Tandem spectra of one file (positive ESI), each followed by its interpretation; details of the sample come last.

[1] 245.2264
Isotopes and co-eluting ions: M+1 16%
81.0699	94	C6H9+
91.0543	58	C7H7+
93.0699	74	C7H9+
95.0856	110	C7H11+
107.0857	61	C8H11+
109.1015	59	C8H13+
119.0855	88	C9H11+
121.1015	124	C9H13+
133.1013	171	C10H13+
135.1170	71	C10H15+
147.1169	130	C11H15+
149.1327	64	C11H17+
161.1327	183	C12H17+
163.1481	104	C12H19+
175.1482	124	C13H19+
201.0242	57
231.0370	62
245.2260	999	precursor
Call: Composition C18H29+; not identified further. Possibly formed in the source. Retention time: 952 s. Collision energy 32.

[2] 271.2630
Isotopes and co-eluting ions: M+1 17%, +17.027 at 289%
55.0546	46	C4H7+
57.0702	193	C4H9+
69.0697	107	C5H9+
71.0856	123	C5H11+
81.0698	50	C6H9+
83.0855	80	C6H11+
85.1012	57	C6H13+
95.0854	69	C7H11+
97.1011	75	C7H13+
103.0751	153	C5H11O2+
109.1019	49	C8H13+
117.0912	94	C6H13O2+
121.1018	47	C9H13+
213.9417	46
215.9571	46
216.8791	43
224.9524	44
271.2633	999	precursor
Call: Ion C17H35O2+, likely [M+H]+ of C17H34O2; structure open. Retention time: 952 s. Collision energy 32.
Chance of each structure for C17H34O2 [M+H]+: Methyl hexadecanoate, CCCCCCCCCCCCCCCC(=O)OC: 0.36; none of these: 0.64

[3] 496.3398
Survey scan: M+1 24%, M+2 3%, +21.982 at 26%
60.0809	43	C3H10N+
86.0965	154	C5H12N+
104.1071	680	C5H14NO+
124.9999	82	C2H6O4P+
184.0736	999	C5H15NO4P+
258.1089	57
478.3286	111	C24H49NO6P+
496.3396	359	precursor
Call: Level 3: LPC 16:0 | C24H50NO7P | [M+H]+. Retention time: 953 s. Collision energy 32.

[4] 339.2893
55.0546	523	C4H7+
57.0702	271	C4H9+
67.0544	414	C5H7+
69.0701	999	C5H9+
81.0700	690	C6H9+
83.0856	790	C6H11+
93.0700	261	C7H9+
95.0857	807	C7H11+
97.1015	600	C7H13+
107.0853	251	C8H11+
109.1013	461	C8H13+
121.1011	495	C9H13+
135.1164	380	C10H15+
202.8737	401
220.8844	325
304.9403	248
310.9321	366
322.9513	294
Call: Composition C21H39O3+; not identified further. Likely class: Glycerolipids. Possibly formed in the source. Retention time: 953 s. Collision energy 32.

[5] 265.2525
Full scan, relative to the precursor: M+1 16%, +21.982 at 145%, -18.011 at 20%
55.0546	58	C4H7+
57.0702	53	C4H9+
67.0544	89	C5H7+
69.0700	159	C5H9+
81.0700	148	C6H9+
83.0856	167	C6H11+
93.0702	56	C7H9+
95.0857	188	C7H11+
97.1015	150	C7H13+
107.0855	49	C8H11+
109.1013	136	C8H13+
111.1173	66	C8H15+
121.1014	159	C9H13+
123.1168	56	C9H15+
135.1169	151	C10H15+
149.1324	79	C11H17+
247.2421	160	C18H31+
265.2527	999	precursor
Call: Composition C18H33O+; not identified further. Retention time: 953 s. Collision energy 32.

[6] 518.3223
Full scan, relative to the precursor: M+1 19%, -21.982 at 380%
86.0964	153	C5H12N+
104.1071	999	C5H14NO+
146.9820	189	C2H5NaO4P+
184.0732	50
313.2721	92
459.2486	706	C21H41NaO7P+
518.3231	387	precursor
Call: C24H50NO7P, seen as [M+Na]+: LPC 16:0. Retention time: 953 s. Collision energy 32.

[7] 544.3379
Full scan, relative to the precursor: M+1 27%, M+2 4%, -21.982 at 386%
86.0964	143	C5H12N+
104.1071	999	C5H14NO+
146.9819	182	C2H5NaO4P+
339.2895	76	C21H39O3+
485.2642	676	C23H43NaO7P+
544.3376	270	precursor
Call: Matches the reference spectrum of LPC 18:1: C26H52NO7P, ion [M+Na]+. Retention time: 954 s. Collision energy 32.

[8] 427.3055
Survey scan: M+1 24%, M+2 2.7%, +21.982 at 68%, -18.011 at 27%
69.0336	154	C4H5O+
69.0702	131	C5H9+
81.0333	129	C5H5O+
81.0700	180	C6H9+
83.0854	119	C6H11+
85.0283	99	C4H5O2+
95.0855	226	C7H11+
97.0285	243	C5H5O2+
97.1013	127	C7H13+
109.1011	128	C8H13+
121.1015	148	C9H13+
127.0392	165	C6H7O3+
135.1171	137	C10H15+
247.2430	100	C18H31+
265.2532	280	C18H33O+
373.2744	82	C24H37O3+
391.2844	84	C24H39O4+
427.3037	999	precursor
Call: Best ion formula, uncertain: C24H43O6+. Retention time: 956 s. Collision energy 32.

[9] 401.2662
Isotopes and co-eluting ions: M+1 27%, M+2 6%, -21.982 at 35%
57.0701	62	C4H9+
69.0336	21	C4H5O+
71.0855	56	C5H11+
81.0332	21	C5H5O+
81.0698	44	C6H9+
83.0857	35	C6H11+
85.1011	40	C6H13+
95.0855	61	C7H11+
97.0285	40	C5H5O2+
99.0445	42	C5H7O2+
99.0804	24	C6H11O+
109.0283	44	C6H5O2+
109.1010	40	C8H13+
123.1170	20	C9H15+
127.0394	73	C6H7O3+
239.2367	65	C16H31O+
311.2980	25
401.2657	999	precursor
Call: Formula C23H38O4 ([M+Na]+), rings plus double bonds: 5. No structure assigned. Retention time: 956 s. Collision energy 32.

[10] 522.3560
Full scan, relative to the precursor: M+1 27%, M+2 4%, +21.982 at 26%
86.0965	163	C5H12N+
104.1071	725	C5H14NO+
125.0003	88	C2H6O4P+
184.0736	999	C5H15NO4P+
504.3424	72
522.3566	266	precursor
Call: Lipid: LPC 18:1 (C26H52NO7P, [M+H]+). Retention time: 957 s. Collision energy 32.

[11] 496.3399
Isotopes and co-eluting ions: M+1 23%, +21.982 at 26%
86.0965	146	C5H12N+
104.1071	668	C5H14NO+
125.0001	81	C2H6O4P+
184.0735	999	C5H15NO4P+
478.3306	73	C24H49NO6P+
496.3409	331	precursor
Call: Level 3: LPC 16:0 | C24H50NO7P | [M+H]+. Retention time: 958 s. Collision energy 32.

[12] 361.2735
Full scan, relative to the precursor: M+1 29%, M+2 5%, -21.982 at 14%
67.0544	96
79.0543	81	C6H7+
81.0699	118	C6H9+
91.0543	116	C7H7+
93.0699	110	C7H9+
95.0856	119	C7H11+
105.0699	206	C8H9+
117.0700	83	C9H9+
119.0855	123	C9H11+
121.1012	95	C9H13+
129.0542	132	C6H9O3+
131.0858	134	C10H11+
133.1013	107	C10H13+
189.1635	94
203.1793	87	C15H23+
269.2262	234	C20H29+
287.2371	132
361.2781	999	precursor
Call: C23H36O3, [M+H]+: *OCC1CO1 with * = one 20:4 acyl chain or an isomer (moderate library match). Double-bond position and branching are not determined. Retention time: 958 s. Collision energy 32.

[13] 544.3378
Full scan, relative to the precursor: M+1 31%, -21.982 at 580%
86.0965	166	C5H12N+
104.1071	999	C5H14NO+
146.9819	170	C2H5NaO4P+
184.0733	117
339.2899	63	C21H39O3+
485.2640	629	C23H43NaO7P+
544.3380	271	precursor
Call: Lipid LPC 18:1 (C26H52NO7P, [M+Na]+), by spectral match. Retention time: 958 s. Collision energy 32.

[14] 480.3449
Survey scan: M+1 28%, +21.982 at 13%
60.0809	46	C3H10N+
86.0965	301	C5H12N+
104.1071	659	C5H14NO+
124.9999	246	C2H6O4P+
166.0625	54	C5H13NO3P+
181.0264	147	C5H10O5P+
184.0736	281	C5H15NO4P+
240.0997	123	C8H19NO5P+
480.3458	999	precursor
Call: Composition C24H51NO6P+; not identified further. Retention time: 960 s. Collision energy 32.

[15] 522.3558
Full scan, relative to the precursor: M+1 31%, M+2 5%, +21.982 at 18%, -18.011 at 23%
60.0811	40	C3H10N+
86.0965	156	C5H12N+
104.1071	690	C5H14NO+
125.0000	88	C2H6O4P+
184.0735	999	C5H15NO4P+
504.3444	91	C26H51NO6P+
522.3558	299	precursor
Call: [M+H]+ of LPC 18:1, C26H52NO7P (rule-based lipid annotation). The chain is known only by its carbons and double bonds. Retention time: 961 s. Collision energy 32.

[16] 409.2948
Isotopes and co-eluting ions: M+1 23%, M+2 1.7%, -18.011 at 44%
67.0545	221	C5H7+
69.0701	272	C5H9+
81.0338	439	C5H5O+
81.0700	377	C6H9+
83.0854	257	C6H11+
93.0702	247	C7H9+
95.0857	578	C7H11+
97.1009	259	C7H13+
107.0853	225	C8H11+
109.0291	281	C6H5O2+
109.1010	282	C8H13+
121.1012	328	C9H13+
127.0398	265	C6H7O3+
135.1172	229	C10H15+
335.1674	689
373.2741	633	C24H37O3+
391.2847	790	C24H39O4+
409.2963	999	precursor
Call: Composition C24H41O5+; not identified further. Retention time: 962 s. Collision energy 32.

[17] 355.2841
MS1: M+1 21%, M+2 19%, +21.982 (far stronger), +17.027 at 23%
67.0543	456
73.0469	682
81.0699	813	C6H9+
83.0856	371	C6H11+
91.0569	460
95.0856	872	C7H11+
97.1017	304	C7H13+
109.1012	633	C8H13+
119.0854	275	C9H11+
121.1015	432	C9H13+
123.1172	409	C9H15+
133.1014	276	C10H13+
149.1329	282	C11H17+
245.2264	844	C18H29+
263.2367	999	C18H31O+
285.0084	661
337.2721	664
341.2069	512
Call: Level 3: C21H38O4 | [M+H]+ | MG 18:2 or isomer. Retention time: 962 s. Collision energy 32.

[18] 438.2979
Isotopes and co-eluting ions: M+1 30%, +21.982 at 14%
57.0700	56
69.0696	41
71.0855	41
82.9449	43
84.0806	91	C5H10N+
86.0962	56
104.1070	113
155.0108	53	C3H8O5P+
184.0732	106
261.1588	88
266.2843	999	C18H36N+
284.2950	502	C18H38NO+
319.1935	49
336.1821	49
363.1948	40
364.2624	79	C18H39NO4P+
378.1979	49
420.2877	267	C21H43NO5P+
Call: C21H44NO6P, [M+H]+: LPE O-16:1 or an isomer (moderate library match). Retention time: 962 s. Collision energy 32.

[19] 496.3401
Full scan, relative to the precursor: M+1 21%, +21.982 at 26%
86.0965	154	C5H12N+
104.1071	659	C5H14NO+
125.0000	87	C2H6O4P+
184.0735	999	C5H15NO4P+
478.3291	77	C24H49NO6P+
496.3437	287	precursor
Call: [M+H]+ of LPC 16:0, C24H50NO7P (rule-based lipid annotation). Retention time: 962 s. Collision energy 32.

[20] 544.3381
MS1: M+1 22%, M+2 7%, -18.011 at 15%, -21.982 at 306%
86.0964	176	C5H12N+
104.1070	999	C5H14NO+
125.0001	42
146.9819	111	C2H5NaO4P+
184.0735	290
482.3573	44
485.2641	385	C23H43NaO7P+
544.3367	249	precursor
Call: C26H52NO7P, [M+Na]+: LPC 18:1 or an isomer (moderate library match). Double-bond position and branching are not determined. Retention time: 963 s. Collision energy 32.

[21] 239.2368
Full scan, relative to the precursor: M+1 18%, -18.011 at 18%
55.0545	131	C4H7+
57.0702	999	C4H9+
67.0544	307	C5H7+
69.0702	230	C5H9+
71.0856	694	C5H11+
81.0700	497	C6H9+
83.0855	373	C6H11+
85.0648	41	C5H9O+
85.1013	460	C6H13+
95.0856	938	C7H11+
97.1014	208	C7H13+
109.1013	462	C8H13+
123.1170	163	C9H15+
137.1326	59	C10H17+
164.9846	195
225.0486	54
239.2359	60	precursor
Call: Composition C16H31O+; not identified further. Likely class: Fatty Acyls. Retention time: 964 s. Collision energy 32.

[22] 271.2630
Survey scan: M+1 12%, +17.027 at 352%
55.0546	51	C4H7+
57.0702	186	C4H9+
69.0700	90	C5H9+
71.0856	111	C5H11+
81.0699	36	C6H9+
83.0855	76	C6H11+
85.1011	62	C6H13+
95.0856	46	C7H11+
97.0648	27	C6H9O+
97.1013	60	C7H13+
103.0754	159	C5H11O2+
109.1015	25	C8H13+
117.0908	101	C6H13O2+
121.1017	33	C9H13+
125.0968	27	C8H13O+
131.1069	34	C7H15O2+
135.1160	34	C10H15+
271.2629	999	precursor
Call: Ion C17H35O2+, likely [M+H]+ of C17H34O2; structure open. Retention time: 964 s. Collision energy 32.
Chance of each structure for C17H34O2 [M+H]+: Methyl hexadecanoate, CCCCCCCCCCCCCCCC(=O)OC: 0.38; none of these: 0.62

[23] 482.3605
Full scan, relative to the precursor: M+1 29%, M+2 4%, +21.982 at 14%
86.0965	107	C5H12N+
104.1070	999	C5H14NO+
125.0000	82	C2H6O4P+
184.0734	164	C5H15NO4P+
482.3625	336	precursor
Call: LPC O-16:0, C24H52NO6P, [M+H]+ (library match). The spectrum gives chain length, not branching or attachment site. Retention time: 965 s. Collision energy 32.

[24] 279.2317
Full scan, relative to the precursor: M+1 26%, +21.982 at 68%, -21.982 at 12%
67.0543	576	C5H7+
69.0698	99	C5H9+
81.0698	901	C6H9+
93.0697	90	C7H9+
95.0855	898	C7H11+
107.0855	87	C8H11+
109.1013	671	C8H13+
121.1014	150	C9H13+
123.1167	421	C9H15+
135.1171	83	C10H15+
137.1328	212	C10H17+
149.0234	574
149.1333	80	C11H17+
173.1335	93
209.1548	79
235.0142	81
261.2230	85
279.2332	999	precursor
Call: Composition C18H31O2+; not identified further. Possibly formed in the source. Retention time: 965 s. Collision energy 32.

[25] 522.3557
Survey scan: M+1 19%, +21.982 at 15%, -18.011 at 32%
86.0964	152	C5H12N+
104.1071	691	C5H14NO+
124.9999	90	C2H6O4P+
184.0735	999	C5H15NO4P+
504.3441	70	C26H51NO6P+
522.3564	255	precursor
Call: lysophosphatidylcholine; LPC 18:1; C26H52NO7P; [M+H]+. Double-bond position and branching are not determined. Retention time: 965 s. Collision energy 32.

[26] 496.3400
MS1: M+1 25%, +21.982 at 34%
86.0965	130	C5H12N+
104.1071	672	C5H14NO+
124.9999	82	C2H6O4P+
184.0736	999	C5H15NO4P+
257.9704	55
453.8946	53
478.3289	78	C24H49NO6P+
496.3412	324	precursor
Call: lysophosphatidylcholine; LPC 16:0; C24H50NO7P; [M+H]+. Retention time: 966 s. Collision energy 32.

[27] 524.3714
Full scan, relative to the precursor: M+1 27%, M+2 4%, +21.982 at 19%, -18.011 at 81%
86.0965	85	C5H12N+
125.0000	55	C2H6O4P+
184.0735	999	C5H15NO4P+
Call: Composition C26H55NO7P+; not identified further. Likely class: Glycerophospholipids. Retention time: 966 s. Collision energy 32.

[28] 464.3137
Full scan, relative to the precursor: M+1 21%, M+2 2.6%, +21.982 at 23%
81.0701	57	C6H9+
84.0808	85	C5H10N+
95.0856	67	C7H11+
155.0108	48	C3H8O5P+
292.2999	999	C20H38N+
310.3104	595	C20H40NO+
390.2775	92	C20H41NO4P+
446.3032	308	C23H45NO5P+
464.3141	544	precursor
Call: Ion C23H47NO6P+, likely [M+H]+ of C23H46NO6P; structure open. Likely class: Glycerophospholipids. Retention time: 966 s. Collision energy 32.
Chance of each structure for C23H46NO6P [M+H]+: CCCCCC=CCC=CCCCCCCCCNCCOP(=O)(O)OCC(O)CO (in silico): 0.13; none of these: 0.87

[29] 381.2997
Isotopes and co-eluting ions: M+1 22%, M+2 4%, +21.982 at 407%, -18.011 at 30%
67.0543	219	C5H7+
81.0697	439	C6H9+
93.0697	193	C7H9+
95.0856	522	C7H11+
107.0849	275	C8H11+
109.1014	338	C8H13+
121.1011	292	C9H13+
131.0852	175	C10H11+
135.1162	156	C10H15+
145.1018	157	C11H13+
163.1480	170	C12H19+
173.1328	189	C13H17+
191.1795	149	C14H23+
201.1653	138
271.2426	300	C20H31+
289.2527	999	C20H33O+
363.2923	185
381.3035	876	precursor
Call: C23H41O4+ fits the precursor and fragments; [M+H]+ of C23H40O4. Structure not assigned. Retention time: 966 s. Collision energy 32.

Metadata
Organism or sample type: Homo sapiens
MS platform: Thermo Q Exactive HF-X Orbitrap
Preparation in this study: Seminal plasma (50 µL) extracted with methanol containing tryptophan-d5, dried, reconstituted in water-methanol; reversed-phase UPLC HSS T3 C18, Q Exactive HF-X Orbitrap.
Run type: standard
Material: NIST SRM 1950 blood plasma
Run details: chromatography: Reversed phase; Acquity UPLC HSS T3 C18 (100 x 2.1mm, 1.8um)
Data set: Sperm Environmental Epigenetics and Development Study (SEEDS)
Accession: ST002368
